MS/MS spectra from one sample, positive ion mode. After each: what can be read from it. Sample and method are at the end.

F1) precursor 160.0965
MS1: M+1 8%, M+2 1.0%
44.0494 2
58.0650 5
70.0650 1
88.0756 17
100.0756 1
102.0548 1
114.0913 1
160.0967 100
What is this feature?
Composition C7H14NO3+; not identified further. tR 6.9 min. Energy setting: 50.
Peaks:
  160.0967 C7H14NO3+ precursor
  102.0548 C4H8NO2+ (loss of C3H6O)
  100.0756 C5H10NO+ (loss of C2H4O2)
  88.0756 C4H10NO+ (loss of C3H4O2)
  58.0650 C3H8N+
  44.0494 C2H6N+

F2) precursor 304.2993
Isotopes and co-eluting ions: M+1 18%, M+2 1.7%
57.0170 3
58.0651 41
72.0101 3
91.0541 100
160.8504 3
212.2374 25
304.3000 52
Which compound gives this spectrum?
Composition C21H38N+; not identified further. Class: Benzene and substituted derivatives. tR 6.9 min. Energy setting: 50.
Peaks:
  304.3000 C21H38N+ precursor
  212.2374 C14H30N+ (loss of C7H8)
  91.0541 C7H7+
  58.0651 C3H8N+

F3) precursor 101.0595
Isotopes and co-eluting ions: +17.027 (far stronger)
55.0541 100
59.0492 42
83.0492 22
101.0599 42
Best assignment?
Likely formula C5H8O2 ([M+H]+, ion C5H9O2+). Class: Lactones. tR 7.0 min. Energy setting: 50.
Peaks:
  101.0599 C5H9O2+ precursor
  83.0492 C5H7O+ (loss of H2O)
  59.0492 C3H7O+ (loss of C2H2O)
  55.0541 C4H7+ (loss of CH2O2)
Possible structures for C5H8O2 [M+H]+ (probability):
  47% 5-valerolactone, O=C1CCCCO1
  9% pent-2-enoic acid, CCC=CC(=O)O
  5% 4-ethyloxetan-2-one, CCC1CC(=O)O1
  39% other

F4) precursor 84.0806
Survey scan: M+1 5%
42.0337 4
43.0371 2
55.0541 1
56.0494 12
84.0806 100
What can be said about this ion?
Composition C5H10N+; not identified further. tR 6.9 min. Energy setting: 50.
Peaks:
  84.0806 C5H10N+ precursor
  56.0494 C3H6N+ (loss of C2H4)
  55.0541 C4H7+ (loss of CH3N)
  42.0337 C2H4N+ (loss of C3H6)

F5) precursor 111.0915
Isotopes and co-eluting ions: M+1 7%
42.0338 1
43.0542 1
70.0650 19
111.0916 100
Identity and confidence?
Composition C6H11N2+; not identified further. tR 7.0 min. Energy setting: 50.
Peaks:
  111.0916 C6H11N2+ precursor
  70.0650 C4H8N+ (loss of C2H3N)
  43.0542 C3H7+ (loss of C3H4N2)
  42.0338 C2H4N+ (loss of C4H7N)

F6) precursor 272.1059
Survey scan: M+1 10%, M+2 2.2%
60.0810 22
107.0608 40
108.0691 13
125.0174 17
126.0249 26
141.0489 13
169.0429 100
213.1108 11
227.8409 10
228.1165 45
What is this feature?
Composition C11H18N3O3S+; not identified further. Class: Carboxylic acids and derivatives. tR 6.9 min. Energy setting: 50.
Peaks:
  228.1165 C10H18N3OS+ (loss of CO2)
  213.1108 C9H15N3O3+•
  169.0429 C7H9N2OS+
  141.0489 C6H9N2S+
  126.0249 C5H6N2S+•
  125.0174 C5H5N2S+
  108.0691 C6H8N2+•
  107.0608 C6H7N2+
  60.0810 C3H10N+

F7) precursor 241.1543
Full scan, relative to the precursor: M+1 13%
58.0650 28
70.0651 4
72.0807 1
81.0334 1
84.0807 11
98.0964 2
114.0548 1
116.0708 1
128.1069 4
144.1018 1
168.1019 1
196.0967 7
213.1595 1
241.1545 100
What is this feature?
Composition C12H21N2O3+; not identified further. Class: Carboxylic acids and derivatives. tR 7.0 min. Energy setting: 50.
Peaks:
  241.1545 C12H21N2O3+ precursor
  196.0967 C10H14NO3+ (loss of C2H7N)
  168.1019 C9H14NO2+ (loss of C3H7NO)
  144.1018 C7H14NO2+ (loss of C5H7NO)
  128.1069 C7H14NO+
  98.0964 C6H12N+
  84.0807 C5H10N+
  70.0651 C4H8N+
  58.0650 C3H8N+
Possible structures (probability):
  30% N,N-dimethyl-prolyl-proline, C[N+]1(C)CCCC1C(=O)N1CCCC1C(=O)O as [M]+
  3% CN(C)CCC=CC(=O)N1CCCC1C(=O)O as [M+H]+ (in silico)
  67% other

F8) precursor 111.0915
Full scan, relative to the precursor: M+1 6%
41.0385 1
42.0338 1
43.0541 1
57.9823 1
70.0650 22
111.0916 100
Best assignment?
Composition C6H11N2+; not identified further. tR 7.0 min. Energy setting: 50.
Peaks:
  111.0916 C6H11N2+ precursor
  70.0650 C4H8N+ (loss of C2H3N)
  43.0541 C3H7+ (loss of C3H4N2)
  42.0338 C2H4N+ (loss of C4H7N)

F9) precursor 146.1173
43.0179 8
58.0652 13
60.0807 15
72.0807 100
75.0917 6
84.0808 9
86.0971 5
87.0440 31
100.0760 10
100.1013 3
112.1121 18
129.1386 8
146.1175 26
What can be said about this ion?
Composition C7H16NO2+; not identified further. tR 7.0 min. Energy setting: 50.
Peaks:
  146.1175 C7H16NO2+ precursor
  100.0760 C5H10NO+ (loss of C2H6O)
  87.0440 C4H7O2+ (loss of C3H9N)
  86.0971 C5H12N+ (loss of C2H4O2)
  84.0808 C5H10N+ (loss of C2H6O2)
  72.0807 C4H10N+ (loss of C3H6O2)
  60.0807 C3H10N+ (loss of C4H6O2)
  58.0652 C3H8N+ (loss of C4H8O2)
  43.0179 C2H3O+

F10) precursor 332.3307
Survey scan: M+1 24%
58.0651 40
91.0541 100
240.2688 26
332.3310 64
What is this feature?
Composition C23H42N+; not identified further. Class: Benzene and substituted derivatives. tR 7.0 min. Energy setting: 50.
Peaks:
  332.3310 C23H42N+ precursor
  240.2688 C16H34N+ (loss of C7H8)
  91.0541 C7H7+
  58.0651 C3H8N+

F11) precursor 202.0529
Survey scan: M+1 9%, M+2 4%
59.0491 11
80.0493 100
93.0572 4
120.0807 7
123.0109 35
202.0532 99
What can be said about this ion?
Composition C8H12NO3S+; not identified further. Class: Pyridines and derivatives. tR 6.9 min. Energy setting: 50.
Peaks:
  202.0532 C8H12NO3S+ precursor
  123.0109 C3H7O3S+ (loss of C5H5N)
  120.0807 C8H10N+ (loss of H2O3S)
  80.0493 C5H6N+
  59.0491 C3H7O+
Possible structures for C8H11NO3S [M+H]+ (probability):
  15% 3-pyridin-1-ium-1-ylpropane-1-sulfonic acid, O=S(=O)([O-])CCC[n+]1ccccc1
  85% other

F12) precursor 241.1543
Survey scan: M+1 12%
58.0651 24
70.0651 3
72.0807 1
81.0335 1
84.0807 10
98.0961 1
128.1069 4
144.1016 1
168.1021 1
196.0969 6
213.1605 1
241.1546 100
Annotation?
Composition C12H21N2O3+; not identified further. Class: Carboxylic acids and derivatives. tR 7.0 min. Energy setting: 50.
Peaks:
  241.1546 C12H21N2O3+ precursor
  196.0969 C10H14NO3+ (loss of C2H7N)
  168.1021 C9H14NO2+ (loss of C3H7NO)
  144.1016 C7H14NO2+ (loss of C5H7NO)
  128.1069 C7H14NO+
  98.0961 C6H12N+
  84.0807 C5H10N+
  70.0651 C4H8N+
  58.0651 C3H8N+
Possible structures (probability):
  30% N,N-dimethyl-prolyl-proline, C[N+]1(C)CCCC1C(=O)N1CCCC1C(=O)O as [M]+
  3% CN(C)CCC=CC(=O)N1CCCC1C(=O)O as [M+H]+ (in silico)
  67% other

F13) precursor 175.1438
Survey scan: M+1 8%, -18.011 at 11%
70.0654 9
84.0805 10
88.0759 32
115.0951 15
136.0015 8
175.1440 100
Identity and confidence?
Composition C8H19N2O2+; not identified further. tR 7.0 min. Energy setting: 50.
Peaks:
  175.1440 C8H19N2O2+ precursor
  88.0759 C4H10NO+ (loss of C4H9NO)
  84.0805 C5H10N+ (loss of C3H9NO2)
  70.0654 C4H8N+

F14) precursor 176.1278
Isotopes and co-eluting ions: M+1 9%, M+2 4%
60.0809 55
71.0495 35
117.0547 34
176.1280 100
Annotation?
Composition C8H18NO3+; not identified further. tR 6.9 min. Energy setting: 50.
Peaks:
  176.1280 C8H18NO3+ precursor
  117.0547 C5H9O3+ (loss of C3H9N)
  71.0495 C4H7O+
  60.0809 C3H10N+

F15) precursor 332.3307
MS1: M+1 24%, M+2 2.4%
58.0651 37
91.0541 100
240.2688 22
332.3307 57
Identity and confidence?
[M]+ of C23H42N: Benzyl-dimethyl-tetradecylammonium, CCCCCCCCCCCCCC[N+](C)(C)Cc1ccccc1, or an isomer much like it. Class: Benzene and substituted derivatives. tR 7.0 min. Energy setting: 50.
Peaks:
  332.3307 C23H42N+ precursor
  240.2688 C16H34N+ (loss of C7H8)
  91.0541 C7H7+
  58.0651 C3H8N+
Possible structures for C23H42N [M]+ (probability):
  97% Benzyl-dimethyl-tetradecylammonium, CCCCCCCCCCCCCC[N+](C)(C)Cc1ccccc1
  3% other

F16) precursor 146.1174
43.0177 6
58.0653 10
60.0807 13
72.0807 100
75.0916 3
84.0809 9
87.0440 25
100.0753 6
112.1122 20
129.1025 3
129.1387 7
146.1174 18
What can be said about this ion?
Composition C7H16NO2+; not identified further. tR 7.0 min. Energy setting: 50.
Peaks:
  146.1174 C7H16NO2+ precursor
  100.0753 C5H10NO+ (loss of C2H6O)
  87.0440 C4H7O2+ (loss of C3H9N)
  84.0809 C5H10N+ (loss of C2H6O2)
  72.0807 C4H10N+ (loss of C3H6O2)
  60.0807 C3H10N+ (loss of C4H6O2)
  58.0653 C3H8N+ (loss of C4H8O2)
  43.0177 C2H3O+

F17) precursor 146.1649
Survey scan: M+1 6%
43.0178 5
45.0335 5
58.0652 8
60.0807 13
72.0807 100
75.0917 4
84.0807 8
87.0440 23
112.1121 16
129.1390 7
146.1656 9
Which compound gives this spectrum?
spermidine, C7H19N3, [M+H]+, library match (level 2). SMILES NCCCCNCCCN Isomers are not excluded. Compound class: Organic nitrogen compounds / Organonitrogen compounds. tR 6.9 min. Energy setting: 50.
Peaks:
  146.1656 C7H20N3+ precursor
  129.1390 C7H17N2+ (loss of NH3)
  75.0917 C3H11N2+ (loss of C4H9N)
  72.0807 C4H10N+ (*CCCCN)
  58.0652 C3H8N+ (loss of C4H12N2)

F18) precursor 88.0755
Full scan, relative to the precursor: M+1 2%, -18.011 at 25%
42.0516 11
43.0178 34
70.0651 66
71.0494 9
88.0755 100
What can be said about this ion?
Likely formula C4H9NO ([M+H]+, ion C4H10NO+). tR 6.9 min. Energy setting: 50.
Peaks:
  88.0755 C4H10NO+ precursor
  71.0494 C4H7O+ (loss of NH3)
  70.0651 C4H8N+ (loss of H2O)
  43.0178 C2H3O+ (loss of C2H7N)
Possible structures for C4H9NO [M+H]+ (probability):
  12% 3-aminobutan-2-one, CC(=O)C(C)N
  3% 4-iminobutan-2-ol, CC(O)CC=N
  85% other

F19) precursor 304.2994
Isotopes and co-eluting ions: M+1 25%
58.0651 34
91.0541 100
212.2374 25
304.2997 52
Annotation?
[M]+ of C21H38N: Benzododecinium, CCCCCCCCCCCC[N+](C)(C)Cc1ccccc1, or an isomer much like it. Class: Benzene and substituted derivatives. tR 7.0 min. Energy setting: 50.
Peaks:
  304.2997 C21H38N+ precursor
  212.2374 C14H30N+ (loss of C7H8)
  91.0541 C7H7+
  58.0651 C3H8N+
Possible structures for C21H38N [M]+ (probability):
  97% Benzododecinium, CCCCCCCCCCCC[N+](C)(C)Cc1ccccc1
  3% other

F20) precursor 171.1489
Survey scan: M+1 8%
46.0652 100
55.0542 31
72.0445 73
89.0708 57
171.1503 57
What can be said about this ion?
Likely formula C9H18N2O ([M+H]+, ion C9H19N2O+). Class: Organic carbonic acids and derivatives. tR 7.0 min. Energy setting: 50.
Peaks:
  171.1503 C9H19N2O+ precursor
  89.0708 C3H9N2O+ (loss of C6H10)
  72.0445 C3H6NO+ (loss of C6H13N)
  55.0542 C4H7+
  46.0652 C2H8N+
Possible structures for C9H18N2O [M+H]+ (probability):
  31% 3-Cyclohexyl-1,1-dimethylurea, CN(C)C(=O)NC1CCCCC1
  69% other

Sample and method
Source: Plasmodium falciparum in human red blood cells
Acquired on: Thermo Orbitrap Exploris 240
This injection: strain: PfD7-GFP; treatment: vehicle (DMSO); material: red blood cells; health: infected; time: 8 h; chromatography: HILIC; Atlantis Premier BEH Z-HILIC (100 x 2.1mm, 1.7um)
Study: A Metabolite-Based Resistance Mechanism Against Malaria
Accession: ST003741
